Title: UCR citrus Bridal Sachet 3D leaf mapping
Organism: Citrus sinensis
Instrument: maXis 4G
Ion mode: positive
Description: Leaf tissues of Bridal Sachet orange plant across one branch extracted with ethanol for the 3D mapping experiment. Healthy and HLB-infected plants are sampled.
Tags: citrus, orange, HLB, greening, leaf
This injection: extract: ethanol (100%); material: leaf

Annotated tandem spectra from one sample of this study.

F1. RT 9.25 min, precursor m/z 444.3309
89.060 116
117.075 50
119.048 39
121.062 142
133.087 161
164.918 44
165.091 78 C10H13O2+
206.097 47
209.115 64 C12H17O3+
217.986 52
221.140 77
233.191 80
277.219 78
315.177 581 C16H27O6+
316.180 41
427.303 999 C24H43O6+ (loss of NH3)
428.303 276 C23H42NO6+ (loss of CH4)
444.333 332 C24H46NO6+ (precursor)
Assignment: The ion is C24H46NO6+. Class: Benzene and substituted derivatives. (p = 1.00)

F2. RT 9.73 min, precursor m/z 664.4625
89.059 207 C4H9O2+
121.065 38 C8H9O+
133.087 72
147.082 39
149.094 45
159.117 37 C12H15+
165.088 36
177.112 55 C8H17O4+
233.188 123 C16H25O+
234.195 44
277.212 184
278.219 42
321.245 33
439.206 44
647.439 179 C34H63O11+ (loss of NH3)
648.438 123
649.435 33
664.462 999 C34H66NO11+ (precursor)
Assignment: The ion is C34H66NO11+. Class: Benzene and substituted derivatives. (p = 0.99)

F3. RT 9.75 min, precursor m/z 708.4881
89.060 67 C4H9O2+
117.050 19
119.089 21
121.065 82 C8H9O+
131.068 24
133.083 87
147.078 52 C10H11O+
149.094 22
166.092 20
177.112 45 C8H17O4+
233.189 103 C16H25O+
277.213 116 C18H29O2+
278.219 69
691.463 146 C36H67O12+ (loss of NH3)
692.467 68
693.472 29
706.466 20
708.488 999 C36H70NO12+ (precursor)
Assignment: Ion C36H70NO12+, likely [M+NH4]+ of C36H66O12; structure open. (p = 0.93).
Possible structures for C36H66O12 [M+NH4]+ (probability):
Octoxynol-11, CC(C)(C)CC(C)(C)c1ccc(OCCOCCOCCOCCOCCOCCOCCOCCOCCOCCOCCO)cc1 (51%)
CCCCCCCCc1ccc(OCCOCCOCCOCCOCCOCCOCCOCCOCCOCCOCCO)cc1 (11%)
none of these (38%)

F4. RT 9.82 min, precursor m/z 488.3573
89.058 106
113.132 34
121.065 84 C8H9O+
133.086 182
147.082 61
165.089 57 C10H13O2+
177.113 37
209.117 51 C12H17O3+
221.137 39
233.188 115 C16H25O+
277.212 110
321.239 34
359.203 405 C18H31O7+
360.205 100
471.330 999 C26H47O7+ (loss of NH3)
472.326 205 C25H46NO7+ (loss of CH4)
473.339 70
488.360 642 C26H50NO7+ (precursor)
Assignment: The ion is C26H50NO7+. Class: Benzene and substituted derivatives. (p = 0.99)

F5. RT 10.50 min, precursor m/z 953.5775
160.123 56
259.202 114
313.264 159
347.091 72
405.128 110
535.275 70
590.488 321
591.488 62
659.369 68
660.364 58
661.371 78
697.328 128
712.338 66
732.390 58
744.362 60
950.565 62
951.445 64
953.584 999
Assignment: Unassigned.

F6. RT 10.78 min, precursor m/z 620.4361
87.044 16 C4H7O2+
89.060 58 C4H9O2+
121.062 41
133.085 87 C6H13O3+
147.079 27 C10H11O+
165.090 23 C10H13O2+
177.113 40
221.140 13
233.188 72 C16H25O+
259.203 16 C18H27O+
277.213 76 C18H29O2+
278.221 19
321.241 31 C20H33O3+
491.284 31 C24H43O10+
603.412 285 C32H59O10+ (loss of NH3)
604.409 105 C31H58NO10+ (loss of CH4)
605.412 23
620.436 999 C32H62NO10+ (precursor)
Assignment: The ion is C32H62NO10+. Class: Benzene and substituted derivatives. (p = 0.99)

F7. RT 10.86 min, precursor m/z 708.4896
89.059 85 C4H9O2+
121.066 24 C8H9O+
133.086 45 C6H13O3+
147.080 55 C10H11O+
149.095 17 C10H13O+
165.089 30
175.093 19
177.115 55
221.137 17 C10H21O5+
233.190 144 C16H25O+
277.215 96 C18H29O2+
278.223 19
321.246 25
641.351 19
691.460 164 C36H67O12+ (loss of NH3)
692.463 56
693.466 17
708.490 999 C36H70NO12+ (precursor)
Assignment: The ion is C36H70NO12+. (p = 0.98)

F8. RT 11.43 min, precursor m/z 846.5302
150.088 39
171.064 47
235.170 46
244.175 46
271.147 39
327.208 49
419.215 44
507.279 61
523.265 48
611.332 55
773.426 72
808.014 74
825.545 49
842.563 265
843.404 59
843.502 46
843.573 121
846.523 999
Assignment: No annotation.

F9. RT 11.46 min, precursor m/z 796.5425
89.058 54 C4H9O2+
91.055 25 C7H7+
119.050 31 C8H7O+
121.065 46 C8H9O+
131.071 36
133.085 130 C6H13O3+
147.078 67
165.092 41
177.109 31
185.890 27
199.091 29
233.191 132 C16H25O+
234.199 37
259.205 27 C18H27O+
277.217 115 C18H29O2+
779.519 88 C40H75O14+ (loss of NH3)
780.528 64
796.544 999 C40H78NO14+ (precursor)
Assignment: The ion is C40H78NO14+. (p = 0.96)
